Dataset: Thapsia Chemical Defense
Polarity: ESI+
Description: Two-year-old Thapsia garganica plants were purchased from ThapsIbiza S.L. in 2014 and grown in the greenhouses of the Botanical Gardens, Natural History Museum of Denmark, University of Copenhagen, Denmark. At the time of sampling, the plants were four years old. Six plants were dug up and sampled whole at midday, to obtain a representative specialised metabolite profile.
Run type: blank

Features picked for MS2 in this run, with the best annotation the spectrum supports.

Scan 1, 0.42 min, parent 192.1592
42.0339 1
55.0545 1
56.0494 2
59.0486 3 C3H7O+
74.0582 1
96.0802 1 C6H10N+
98.0961 12 C6H12N+
110.0076 2
116.1069 6 C6H14NO+
156.1380 13 C9H18NO+
174.1485 55 C9H20NO2+
174.2165 2
192.1595 100 C9H22NO3+ precursor
Interpretation: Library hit: Triisopropanolamine; C9H21NO3; [M+H]+; CC(O)CN(CC(C)O)CC(C)O.

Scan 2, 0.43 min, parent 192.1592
41.0378 19 C3H5+
43.0540 11 C3H7+
55.0538 13 C4H7+
56.0493 10 C3H6N+
58.0644 10 C3H8N+
59.0486 52 C3H7O+
81.0694 10 C6H9+
98.0964 100 C6H12N+
114.0908 8 C6H12NO+
116.1069 19 C6H14NO+
138.1273 7 C9H16N+
156.1381 31 C9H18NO+
174.1488 54 C9H20NO2+
192.1586 17 C9H22NO3+ precursor
Interpretation: Putatively Triisopropanolamine (C9H21NO3, [M+H]+): CC(O)CN(CC(C)O)CC(C)O

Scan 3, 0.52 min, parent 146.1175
55.9333 16
56.9626 3
58.0656 100 C3H8N+
61.9277 13
64.9777 46
65.0092 2
72.9378 30
85.9734 12
86.0961 81 C5H12N+
Interpretation: The ion is C7H16NO2+. Estimated probability 0.99.

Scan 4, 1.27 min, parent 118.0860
40.9684 4
46.9867 3
58.0648 100 C3H8N+
59.0725 86
62.9806 4
118.0861 26 C5H12NO2+ precursor
Interpretation: The ion is C5H12NO2+. Likely class: Carboxylic acids and derivatives. Estimated probability 1.00.

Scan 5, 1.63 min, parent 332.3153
41.0377 21 C3H5+
42.0331 32 C2H4N+
43.0537 100 C3H7+
44.0495 20 C2H6N+
45.0325 20 C2H5O+
57.0696 80 C4H9+
58.0647 12 C3H8N+
68.0493 6 C4H6N+
70.0644 56 C4H8N+
71.0685 5
71.0845 9 C5H11+
88.0756 73 C4H10NO+
102.0909 43 C5H12NO+
270.2780 17 C17H36NO+
Interpretation: The ion is C19H42NO3+. Likely class: Organonitrogen compounds. Estimated probability 1.00.
Structure candidates, most likely first: tris(2-hydroxyethyl)-tridecylazanium, CCCCCCCCCCCCC[N+](CCO)(CCO)CCO as [M]+ (0.30); 2-[3-dodecoxypropyl(2-hydroxyethyl)amino]ethanol, CCCCCCCCCCCCOCCCN(CCO)CCO as [M+H]+ (0.08); other (0.62)

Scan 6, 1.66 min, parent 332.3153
43.0538 2
45.0326 2
71.0855 3 C5H11+
88.0755 12 C4H10NO+
102.0904 4 C5H12NO+
118.0843 1
150.1116 4 C6H16NO3+
187.1375 2
228.0647 2
270.2784 61 C17H36NO+
271.2822 5
286.1063 2
314.3038 7 C19H40NO2+
332.3157 100 C19H42NO3+ precursor
Interpretation: C19H42NO3+; most likely C19H41NO3 as [M+H]+. No structure assigned. Likely class: Organonitrogen compounds. Estimated probability 0.87.
Structure candidates for C19H41NO3 [M+H]+, most likely first: CCCCCCCCCCCCCN(CCO)CCOCCO (in silico) (0.20); other (0.80)

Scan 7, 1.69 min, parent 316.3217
41.0379 18 C3H5+
42.0331 13 C2H4N+
43.0534 100 C3H7+
44.0489 15 C2H6N+
45.0330 8 C2H5O+
55.0536 3
56.0487 2
57.0694 97 C4H9+
70.0646 58 C4H8N+
71.0852 15 C5H11+
74.0593 5 C3H8NO+
85.1009 3
88.0750 58 C4H10NO+
106.0862 18 C4H12NO2+
Interpretation: C19H42NO2+; most likely C19H41NO2 as [M+H]+. No structure assigned. Estimated probability 0.94.
Structure candidates for C19H41NO2 [M+H]+, most likely first: 2-[2-hydroxyethyl(pentadecyl)amino]ethanol, CCCCCCCCCCCCCCCN(CCO)CCO (0.44); 2-[2-hydroxyethyl(13-methyltetradecyl)amino]ethanol, CC(C)CCCCCCCCCCCCN(CCO)CCO (0.04); other (0.52)

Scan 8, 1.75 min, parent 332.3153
43.0536 3 C3H7+
56.0498 12 C3H6N+
57.0694 11 C4H9+
58.0650 14 C3H8N+
60.0446 4 C2H6NO+
71.0852 4 C5H11+
74.0597 16 C3H8NO+
88.0754 9 C4H10NO+
118.0855 3 C5H12NO2+
122.0807 13 C4H12NO3+
270.2784 13 C17H36NO+
284.2946 44 C18H38NO+
314.3047 4 C19H40NO2+
332.3163 100 C19H42NO3+ precursor
Interpretation: The ion is C19H42NO3+. Estimated probability 0.94.

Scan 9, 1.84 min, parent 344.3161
57.0689 6 C4H9+
71.0852 8 C5H11+
74.0591 22 C3H8NO+
85.1003 5 C6H13+
88.0751 33 C4H10NO+
106.0849 3
116.0711 3
134.0806 6 C5H12NO3+
284.2564 2
284.2947 100 C18H38NO+
285.2980 8
288.2878 7 C17H38NO2+
326.3064 4 C20H40NO2+
344.3156 100 C20H42NO3+ precursor
Interpretation: C20H42NO3+; most likely C20H41NO3 as [M+H]+. No structure assigned. Estimated probability 0.92.

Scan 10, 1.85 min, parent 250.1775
69.0683 42
79.0534 67 C6H7+
91.0191 6
123.1015 100
123.1273 16
130.8882 10
Interpretation: C13H25NNaO2+; most likely C13H25NO2 as [M+Na]+. No structure assigned. Another ion of the same compound would help confirm this. Estimated probability 0.91.

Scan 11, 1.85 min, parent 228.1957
67.0534 30 C5H7+
69.0685 30
81.0693 29 C6H9+
83.0849 44 C6H11+
95.0842 67 C7H11+
97.1000 43 C7H13+
109.1002 70 C8H13+
119.0850 83 C9H11+
121.1001 15 C9H13+
133.1003 37 C10H13+
151.1471 26 C11H19+
175.1483 100 C13H19+
193.1593 73 C13H21O+
211.1692 32 C13H23O2+
Interpretation: The ion is C13H26NO2+. Estimated probability 0.98.

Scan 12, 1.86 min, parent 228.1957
41.0379 19 C3H5+
43.0166 5 C2H3O+
43.0546 19 C3H7+
55.0538 100 C4H7+
67.0532 74 C5H7+
69.0685 4
70.0650 4
77.0370 11
79.0532 22 C6H7+
80.0604 12
81.0693 52 C6H9+
81.0984 4
95.0835 9
165.9189 3
Interpretation: The ion is C13H26NO2+. Estimated probability 0.99.
